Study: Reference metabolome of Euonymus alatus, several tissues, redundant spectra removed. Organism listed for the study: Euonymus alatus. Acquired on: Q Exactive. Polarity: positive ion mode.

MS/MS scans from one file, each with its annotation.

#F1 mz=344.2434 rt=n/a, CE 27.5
strong (>30%): 55.0549 [C4H7+] 67.0551 [C5H7+] 69.0706 [C5H9+] 71.0499 [C4H7O+] 79.0552 [C6H7+] 81.0340 [C5H5O+] 81.0706 [C6H9+] 83.0860 [C6H11+] 91.0547 [C7H7+] 93.0703 [C7H9+] 95.0861 [C7H11+] 97.1018 [C7H13+] 105.0701 [C8H9+] 107.0860 [C8H11+] 109.1017 [C8H13+] 119.0860 [C9H11+] 137.0961 [C9H13O+]
medium (5-30%): 95.0497 [C6H7O+]
Interpretation: Ion formula C18H34NO5+; adduct and structure open. (p = 1.00)

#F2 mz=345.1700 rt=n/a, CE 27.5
strong (>30%): 299.1279 [C18H19O4+ (loss of C2H6O)] 327.1593 [C20H23O4+ (loss of H2O)]
medium (5-30%): 91.0549 [C7H7+] 131.0493 [C9H7O+] 137.0600 [C8H9O2+] 143.0858 [C11H11+] 145.0649 [C10H9O+] 159.0806 [C11H11O+] 171.0807 [C12H11O+] 189.0918 [C12H13O2+] 235.1118 [C17H15O+] 248.1195 [C18H16O+•] 263.1438 [C19H19O+ (loss of CH6O4)] 281.1180 [C18H17O3+ (loss of C2H8O2)] 291.1387 [C20H19O2+ (loss of 3 H2O)] 309.1487 [C20H21O3+ (loss of 2 H2O)] 313.1068 345.1666 [C20H25O5+ (precursor)]
Interpretation: Ion formula C20H25O5+; adduct and structure open. (p = 0.99)

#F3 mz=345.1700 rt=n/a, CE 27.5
strong (>30%): 299.1279 [C18H19O4+ (loss of C2H6O)] 327.1593 [C20H23O4+ (loss of H2O)]
medium (5-30%): 91.0549 [C7H7+] 131.0493 [C9H7O+] 137.0600 [C8H9O2+] 143.0858 [C11H11+] 145.0649 [C10H9O+] 159.0806 [C11H11O+] 171.0807 [C12H11O+] 189.0918 [C12H13O2+] 235.1118 [C17H15O+] 248.1195 [C18H16O+•] 263.1438 [C19H19O+ (loss of CH6O4)] 281.1180 [C18H17O3+ (loss of C2H8O2)] 291.1387 [C20H19O2+ (loss of 3 H2O)] 309.1487 [C20H21O3+ (loss of 2 H2O)] 313.1068 345.1666 [C20H25O5+ (precursor)]
Interpretation: Ion formula C20H25O5+; adduct and structure open. (p = 0.99)

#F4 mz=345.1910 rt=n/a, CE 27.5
strong (>30%): 183.1382 [C11H19O2+]
medium (5-30%): 69.0343 [C4H5O+] 69.0708 [C5H9+] 79.0550 [C6H7+] 81.0706 [C6H9+] 85.0292 [C4H5O2+] 85.0655 [C5H9O+] 95.0862 [C7H11+] 99.0809 107.0858 [C8H11+] 109.0653 [C7H9O+] 121.1016 [C9H13+] 123.1173 [C9H15+] 125.0966 137.0235 139.1120 165.1277 [C11H17O+] 299.0549
Interpretation: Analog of Megastigm-5-en-4-one 9-glucoside (CC1=C(CCC(C)OC2OC(CO)C(O)C(O)C2O)C(C)(C)CCC1=O); mass difference -28.0313, -C2H4. So [M+H]+ of C17H28O7. The scaffold is a hypothesis.

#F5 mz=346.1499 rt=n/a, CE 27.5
strong (>30%): 85.0291 [C4H5O2+] 107.0497 [C7H7O+] 145.0498 [C6H9O4+]
medium (5-30%): 61.0294 [C2H5O2+] 69.0344 [C4H5O+] 70.0660 81.0343 [C5H5O+] 86.0972 97.0291 [C5H5O2+] 109.0290 [C6H5O2+] 127.0393 [C6H7O3+] 138.0916 149.0601 [C9H9O2+] 166.0866 [C9H12NO2+] 167.0710 [C9H11O3+] 180.0874 [C6H14NO5+] 184.0973 [C9H14NO3+] 215.0709 [C13H11O3+]
Interpretation: Ion formula C15H24NO8+; adduct and structure open. (p = 1.00)

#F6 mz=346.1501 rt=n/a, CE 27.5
strong (>30%): 85.0292 [C4H5O2+] 107.0497 [C7H7O+] 145.0499 [C6H9O4+]
medium (5-30%): 61.0294 [C2H5O2+] 69.0344 [C4H5O+] 70.0662 86.0972 97.0291 [C5H5O2+] 109.0290 [C6H5O2+] 110.0969 127.0395 [C6H7O3+] 138.0918 149.0599 [C9H9O2+] 166.0867 [C9H12NO2+] 167.0712 [C9H11O3+] 180.0871 [C6H14NO5+] 184.0975 [C9H14NO3+] 215.0711 [C13H11O3+]
Interpretation: Ion formula C15H24NO8+; adduct and structure open. Likely class: Organooxygen compounds. (p = 1.00)

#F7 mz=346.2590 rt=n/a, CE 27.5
strong (>30%): 55.0551 [C4H7+] 67.0551 [C5H7+] 79.0549 [C6H7+] 81.0707 [C6H9+] 91.0548 [C7H7+] 93.0704 [C7H9+] 95.0496 [C6H7O+] 95.0862 [C7H11+] 105.0703 [C8H9+] 107.0860 [C8H11+] 109.1015 [C8H13+] 121.1014 [C9H13+] 133.1015 [C10H13+]
medium (5-30%): 69.0706 [C5H9+] 131.0859 [C10H11+] 135.1171 [C10H15+] 275.2007 [C18H27O2+ (loss of H9NO3)] 293.2105
Interpretation: C18H36NO5+; most likely C18H32O5 as [M+NH4]+. No structure assigned. (p = 0.96)

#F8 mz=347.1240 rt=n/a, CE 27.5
strong (>30%): 283.1078 [C16H15N2O3+ (loss of CH2O2 + H2O)] 311.1028 [C17H15N2O4+ (loss of 2 H2O)] 329.1133 [C17H17N2O5+ (loss of H2O)] 347.1240 [C17H19N2O6+ (precursor)]
medium (5-30%): 55.0188 [C3H3O+] 199.0870 [C12H11N2O+] 213.0668 [C12H9N2O2+] 213.1028 [C13H13N2O+] 227.0821 [C13H11N2O2+] 241.0986 [C14H13N2O2+] 255.0768 [C14H11N2O3+ (loss of C3H8O3)] 255.1134 [C15H15N2O2+ (loss of C2H4O4)] 265.0974 [C16H13N2O2+ (loss of CH6O4)] 269.0925 [C15H13N2O3+ (loss of C2H6O3)] 287.1022 293.0924 [C17H13N2O3+ (loss of 3 H2O)] 301.1183 [C16H17N2O4+ (loss of CH2O2)] 331.0450
Interpretation: C17H19N2O6+; most likely C17H18N2O6 as [M+H]+. No structure assigned. (p = 0.86).
Structure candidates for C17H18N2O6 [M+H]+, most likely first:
O=Cc1cc(CCC(=O)O)c(Cc2[nH]c(C=O)cc2CCC(=O)O)[nH]1 0.20
something else 0.80

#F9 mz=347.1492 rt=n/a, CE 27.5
strong (>30%): 137.0598 [C8H9O2+] 149.0600 [C9H9O2+] 153.0701 [C12H9+] 181.0649 [C13H9O+] 241.0857 [C15H13O3+] 258.0892 [C15H14O4+•] 272.1046 [C16H16O4+•] 273.1121 [C16H17O4+ (loss of C3H6O2)]
medium (5-30%): 91.0549 [C7H7+] 121.0649 [C8H9O+] 151.0755 [C9H11O2+] 169.0649 [C12H9O+] 197.0599 [C13H9O2+] 207.0444 209.0606 211.0759 [C14H11O2+] 213.0911 [C14H13O2+] 271.0970 [C16H15O4+ (loss of C3H8O2)]
Interpretation: Ion formula C19H23O6+; adduct and structure open. (p = 0.97)

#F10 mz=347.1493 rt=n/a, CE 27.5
strong (>30%): 149.0599 [C9H9O2+] 181.0649 [C13H9O+] 241.0862 [C15H13O3+] 258.0891 [C15H14O4+•] 272.1046 [C16H16O4+•] 273.1125 [C16H17O4+ (loss of C3H6O2)]
medium (5-30%): 91.0547 [C7H7+] 121.0652 [C8H9O+] 137.0599 [C8H9O2+] 151.0755 [C9H11O2+] 153.0701 [C12H9+] 169.0650 [C12H9O+] 197.0597 [C13H9O2+] 207.0442 209.0595 211.0755 [C14H11O2+] 213.0914 [C14H13O2+] 225.0544
Interpretation: Ion formula C19H23O6+; adduct and structure open. (p = 0.97)

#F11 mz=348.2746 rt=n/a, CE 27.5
strong (>30%): 60.0453 [C2H6NO+] 348.2747 [C18H38NO5+ (precursor)]
medium (5-30%): 67.0551 [C5H7+] 79.0550 [C6H7+] 81.0706 [C6H9+] 91.0549 [C7H7+] 93.0705 [C7H9+] 95.0862 [C7H11+] 107.0860 [C8H11+] 294.2433 [C18H32NO2+ (loss of 3 H2O)] 312.2534 [C18H34NO3+ (loss of 2 H2O)] 330.2640 [C18H36NO4+ (loss of H2O)]
weak (<5%): 55.0551 56.0505 [C3H6N+] 69.0708 105.0704 109.1018 119.0858
Interpretation: C18H38NO5+; most likely C18H37NO5 as [M+H]+. No structure assigned. (p = 0.99)

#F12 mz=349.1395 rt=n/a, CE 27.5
strong (>30%): 349.1396 [C17H21N2O6+ (precursor)]
medium (5-30%): 217.0973 [C12H13N2O2+] 239.1180 [C15H15N2O+] 243.1136 [C14H15N2O2+] 267.1130 [C16H15N2O2+ (loss of CH6O4)] 271.1082 [C15H15N2O3+ (loss of C2H6O3)] 285.1236 [C16H17N2O3+ (loss of CH2O2 + H2O)] 295.1079 [C17H15N2O3+ (loss of 3 H2O)] 313.1182 [C17H17N2O4+ (loss of 2 H2O)] 319.1291 [C16H19N2O5+ (loss of CH2O)] 331.1287 [C17H19N2O5+ (loss of H2O)]
weak (<5%): 199.0868 [C12H11N2O+] 211.0869 [C13H11N2O+] 215.0810 215.1170 257.0927 [C14H13N2O3+ (loss of C3H8O3)] 257.1278 303.1344 [C16H19N2O4+ (loss of CH2O2)]
Interpretation: C17H21N2O6+; most likely C17H20N2O6 as [M+H]+. No structure assigned. (p = 0.79)

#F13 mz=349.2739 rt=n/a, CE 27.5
strong (>30%): 179.1432 [C12H19O+] 349.2742 [C22H37O3+ (precursor)]
medium (5-30%): 81.0706 [C6H9+] 95.0862 [C7H11+] 109.0652 [C7H9O+] 123.0808 [C8H11O+]
weak (<5%): 55.0551 57.0707 [C4H9+] 67.0551 [C5H7+] 69.0708 79.0550 93.0706 [C7H9+] 105.0704 107.0861 119.0860 121.1015 135.0807 331.2638
Interpretation: Ion formula C22H37O3+; adduct and structure open. (p = 1.00)

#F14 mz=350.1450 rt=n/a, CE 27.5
strong (>30%): 85.0291 [C4H5O2+] 111.0446 [C6H7O2+] 139.0392 [C7H7O3+] 171.0655 [C8H11O4+]
medium (5-30%): 56.9656 57.0343 [C3H5O+] 65.0393 [C5H5+] 69.0343 [C4H5O+] 70.0658 71.0499 [C4H7O+] 83.0500 [C5H7O+] 84.9604 97.0290 [C5H5O2+] 98.9760 127.0390 [C6H7O3+] 145.0504 [C6H9O4+] 180.1021 [C10H14NO2+] 188.1274
Interpretation: C14H24NO9+; most likely C14H20O9 as [M+NH4]+. No structure assigned. (p = 0.92).
Structure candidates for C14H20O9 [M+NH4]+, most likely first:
Koaburaside, COc1cc(OC2OC(CO)C(O)C(O)C2O)cc(OC)c1O 0.23
Leonuriside A, COc1cc(O)cc(OC)c1OC1OC(CO)C(O)C(O)C1O 0.10
COc1ccc(O)c(OC2OC(CO)C(O)C(O)C2O)c1OC 0.05
something else 0.62

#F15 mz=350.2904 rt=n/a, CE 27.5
strong (>30%): 60.0454 [C2H6NO+] 350.2906 [C18H40NO5+ (precursor)]
medium (5-30%): 67.0551 [C5H7+] 81.0706 [C6H9+] 93.0705 [C7H9+] 95.0861 [C7H11+] 278.2487 [C18H32NO+ (loss of H8O4)] 296.2589 [C18H34NO2+ (loss of 3 H2O)] 314.2696 [C18H36NO3+ (loss of 2 H2O)] 332.2797 [C18H38NO4+ (loss of H2O)]
weak (<5%): 55.0552 [C4H7+] 56.0504 [C3H6N+] 69.0709 79.0551 [C6H7+] 91.0549 107.0861 109.1020 [C8H13+] 121.1017
Interpretation: C18H40NO5+; most likely C18H39NO5 as [M+H]+. No structure assigned. (p = 0.98)

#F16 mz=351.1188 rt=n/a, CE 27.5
strong (>30%): 215.1181 [C13H15N2O+] 315.0975 [C16H15N2O5+ (loss of 2 H2O)] 333.1079 [C16H17N2O6+ (loss of H2O)] 351.1179 [C16H19N2O7+ (precursor)]
medium (5-30%): 200.0945 [C12H12N2O+•] 201.1025 [C12H13N2O+] 213.1025 [C13H13N2O+] 219.1130 [C12H15N2O2+] 241.0977 [C14H13N2O2+] 242.1053 [C14H14N2O2+•] 255.0765 [C14H11N2O3+ (loss of C2H8O4)] 259.1084 [C14H15N2O3+ (loss of C2H4O4)] 269.0924 [C15H13N2O3+ (loss of CH6O4)] 287.1029 [C15H15N2O4+ (loss of CH2O2 + H2O)] 297.0875 [C16H13N2O4+ (loss of 3 H2O)] 297.1237 315.1341 333.1450
Interpretation: C16H19N2O7+; most likely C16H18N2O7 as [M+H]+. No structure assigned. (p = 0.85)

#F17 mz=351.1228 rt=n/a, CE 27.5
strong (>30%): 319.0966 [C20H15O4+ (loss of CH4O)] 351.1226 [C21H19O5+ (precursor)]
medium (5-30%): 95.0860 [C7H11+] 97.1017 163.1119 231.0807 [C17H11O+] 247.0755 [C17H11O2+] 248.0833 [C17H12O2+•] 259.0758 [C18H11O2+ (loss of C3H8O3)] 273.0910 [C19H13O2+ (loss of C2H6O3)] 276.0782 [C18H12O3+•] 289.0862 [C19H13O3+ (loss of C2H6O2)] 290.0937 [C19H14O3+•] 291.1015 [C19H15O3+ (loss of C2H4O2)] 301.0858 [C20H13O3+ (loss of CH6O2)] 304.0730 [C19H12O4+•] 305.0807 [C19H13O4+ (loss of C2H6O)] 320.1036
Interpretation: Ion formula C21H19O5+; adduct and structure open. (p = 1.00)

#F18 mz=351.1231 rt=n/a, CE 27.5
strong (>30%): 97.1018 319.0968 [C20H15O4+ (loss of CH4O)] 351.1230 [C21H19O5+ (precursor)]
medium (5-30%): 55.0552 [C4H7+] 143.1069 231.0807 [C17H11O+] 247.0757 [C17H11O2+] 248.0838 [C17H12O2+•] 259.0755 [C18H11O2+ (loss of C3H8O3)] 273.0911 [C19H13O2+ (loss of C2H6O3)] 276.0787 [C18H12O3+•] 289.0864 [C19H13O3+ (loss of C2H6O2)] 290.0941 [C19H14O3+•] 291.1018 [C19H15O3+ (loss of C2H4O2)] 301.0861 [C20H13O3+ (loss of CH6O2)] 304.0733 [C19H12O4+•] 305.0811 [C19H13O4+ (loss of C2H6O)] 320.1042 [C20H16O4+•]
Interpretation: Ion formula C21H19O5+; adduct and structure open. (p = 1.00)

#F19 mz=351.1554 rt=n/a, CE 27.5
strong (>30%): 351.1556 [C17H23N2O6+ (precursor)]
medium (5-30%): 200.0947 [C12H12N2O+•] 201.1024 [C12H13N2O+] 213.1026 [C13H13N2O+] 214.1106 [C13H14N2O+•] 215.1182 [C13H15N2O+] 219.1131 [C12H15N2O2+] 242.1053 [C14H14N2O2+•] 297.1231 [C17H17N2O3+ (loss of 3 H2O)] 315.1340 [C17H19N2O4+ (loss of 2 H2O)] 333.1446 [C17H21N2O5+ (loss of H2O)]
weak (<5%): 241.1341 [C15H17N2O+] 256.1206 [C15H16N2O2+•] 259.1094 [C14H15N2O3+ (loss of C3H8O3)] 260.1156 [C14H16N2O3+•] 269.1280 277.1184 [C14H17N2O4+ (loss of C3H6O2)] 287.1383 [C13H21NO6+•]
Interpretation: C17H23N2O6+; most likely C17H22N2O6 as [M+H]+. No structure assigned. (p = 0.80)

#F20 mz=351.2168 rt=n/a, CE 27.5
strong (>30%): 55.0552 [C4H7+] 97.1018 [C7H13+] 143.1068 [C8H15O2+] 319.0967 351.2169 [C20H31O5+ (precursor)]
medium (5-30%): 69.0708 [C5H9+] 85.0655 [C5H9O+] 111.0445 [C6H7O2+] 121.0652 [C8H9O+] 125.0964 [C8H13O+] 135.0807 [C9H11O+] 163.1121 [C11H15O+] 181.1225 [C11H17O2+] 273.0908 276.0780 290.0935 291.1017 320.1036
Interpretation: Ion formula C20H31O5+; adduct and structure open. (p = 1.00)

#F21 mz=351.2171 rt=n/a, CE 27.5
strong (>30%): 55.0552 [C4H7+] 97.1018 [C7H13+] 351.2170 [C20H31O5+ (precursor)]
medium (5-30%): 69.0344 [C4H5O+] 69.0707 [C5H9+] 81.0706 [C6H9+] 85.0655 [C5H9O+] 95.0862 [C7H11+] 107.0860 [C8H11+] 111.0445 [C6H7O2+] 121.0652 [C8H9O+] 125.0965 [C8H13O+] 135.0807 [C9H11O+] 143.1068 [C8H15O2+] 149.0964 [C10H13O+] 163.1118 [C11H15O+] 181.1227 [C11H17O2+] 333.2063 [C20H29O4+ (loss of H2O)]
Interpretation: Ion formula C20H31O5+; adduct and structure open. (p = 1.00)

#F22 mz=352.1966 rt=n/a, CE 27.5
strong (>30%): 109.1017 [C8H13+] 129.0914 [C7H13O2+] 155.1068 [C9H15O2+] 173.1174 [C9H17O3+]
medium (5-30%): 55.0551 [C4H7+] 60.0452 67.0551 [C5H7+] 69.0708 [C5H9+] 81.0706 [C6H9+] 83.0863 [C6H11+] 85.0292 [C4H5O2+] 85.0655 [C5H9O+] 91.0549 [C7H7+] 113.0598 [C6H9O2+] 136.0760 159.1137 220.1195 [C9H18NO5+] 248.0916
Interpretation: Ion formula C15H30NO8+; adduct and structure open. (p = 0.99)

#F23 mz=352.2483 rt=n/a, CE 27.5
strong (>30%): 154.1228 [C9H16NO+] 172.1334 [C9H18NO2+] 196.1333 [C11H18NO2+] 352.2501 [C20H34NO4+ (precursor)]
medium (5-30%): 56.0504 [C3H6N+] 58.0659 [C3H8N+] 67.0551 [C5H7+] 69.0707 [C5H9+] 79.0550 [C6H7+] 81.0706 [C6H9+] 91.0549 [C7H7+] 93.0705 [C7H9+] 95.0862 [C7H11+] 105.0703 [C8H9+] 109.1017 [C8H13+] 119.0859 [C9H11+] 133.1015 [C10H13+] 275.2010 [C18H27O2+ (loss of C2H7NO2)]
Interpretation: Precursor ion composition C20H34NO4+; no structure assigned.

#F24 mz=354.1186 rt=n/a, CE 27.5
strong (>30%): 174.0552 [C10H8NO2+] 192.0657 [C10H10NO3+] 354.1186 [C16H20NO8+ (precursor)]
medium (5-30%): 115.0757 [C6H11O2+] 118.0656 [C8H8N+] 131.0494 [C9H7O+] 146.0603 [C9H8NO+] 164.0708 [C9H10NO2+] 232.0974 [C13H14NO3+]
weak (<5%): 69.0709 85.0291 91.0549 94.0659 [C6H8N+] 122.0604 [C7H8NO+] 186.0914 [C12H12NO+]
Interpretation: Ion formula C16H20NO8+; adduct and structure open. (p = 1.00)

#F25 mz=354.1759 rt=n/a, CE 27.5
strong (>30%): 69.0707 [C5H9+] 115.0757 [C6H11O2+] 157.0861 [C8H13O3+] 175.0968 [C8H15O4+]
medium (5-30%): 57.0344 [C3H5O+] 71.0499 [C4H7O+] 85.0291 [C4H5O2+] 97.0653 [C6H9O+] 174.0553 [C10H8NO2+] 192.0656 [C10H10NO3+] 232.0972
weak (<5%): 69.0342 [C4H5O+] 97.0290 111.0807 121.0654 131.0494 [C9H7O+] 146.0600 186.0912
Interpretation: C14H28NO9+; most likely C14H24O9 as [M+NH4]+. No structure assigned. (p = 0.97)

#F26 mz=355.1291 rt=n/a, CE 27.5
strong (>30%): 131.0494 [C9H7O+] 186.0916 [C12H12NO+] 193.0498 [C10H9O4+] 232.0970 [C13H14NO3+]
medium (5-30%): 103.0547 [C8H7+] 130.0654 [C9H8N+] 156.0810 [C11H10N+]
weak (<5%): 56.0502 69.0342 83.0497 85.0289 93.0705 95.0498 105.0340 109.1016 137.0963 201.0540 233.1004
Interpretation: Ion formula C19H19N2O5+; adduct and structure open. Likely class: Carboxylic acids and derivatives. (p = 0.97).
Structure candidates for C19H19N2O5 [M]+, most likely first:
O=C(C=Cc1ccccc1)NC(CC[n+]1cccc(C(=O)O)c1)C(=O)O (in silico) 0.21
something else 0.79

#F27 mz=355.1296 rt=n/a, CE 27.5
strong (>30%): 131.0494 [C9H7O+] 186.0915 [C12H12NO+] 232.0970 [C13H14NO3+]
medium (5-30%): 103.0547 [C8H7+] 130.0652 [C9H8N+] 156.0811 [C11H10N+] 174.0552 [C10H8NO2+] 175.0587 193.0692
weak (<5%): 192.0659 201.0545 233.1011
Interpretation: Ion formula C19H19N2O5+; adduct and structure open. (p = 0.97).
Structure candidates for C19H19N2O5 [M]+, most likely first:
O=C(C=Cc1ccccc1)NC(CC[n+]1cccc(C(=O)O)c1)C(=O)O (in silico) 0.21
something else 0.79

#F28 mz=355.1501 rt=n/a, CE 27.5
strong (>30%): 136.0759 [C8H10NO+] 164.0708 [C9H10NO2+] 182.0814 [C9H12NO3+]
medium (5-30%): 110.0605 [C6H8NO+] 126.0553 [C6H8NO2+]
weak (<5%): 67.0550 82.0656 [C5H8N+] 98.0604 152.0709 302.1031 319.1287 [C16H19N2O5+ (loss of 2 H2O)] 320.1128
Interpretation: Formula C16H22N2O7 ([M+H]+), rings plus double bonds: 7. No structure assigned.

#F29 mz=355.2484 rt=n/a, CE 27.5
strong (>30%): 55.0552 [C4H7+] 67.0551 [C5H7+] 81.0707 [C6H9+] 93.0705 [C7H9+] 95.0862 [C7H11+] 97.1018 [C7H13+] 107.0861 [C8H11+] 109.1017 [C8H13+] 111.0810 [C7H11O+] 143.1070 [C8H15O2+] 167.1434 [C11H19O+] 319.2271 [C20H31O3+ (loss of 2 H2O)]
medium (5-30%): 69.0708 [C5H9+] 83.0500 [C5H7O+] 85.0655 [C5H9O+] 125.0965 [C8H13O+] 151.1120 [C10H15O+] 175.0758 [C11H11O2+]
Interpretation: Ion formula C20H35O5+; adduct and structure open. (p = 1.00)
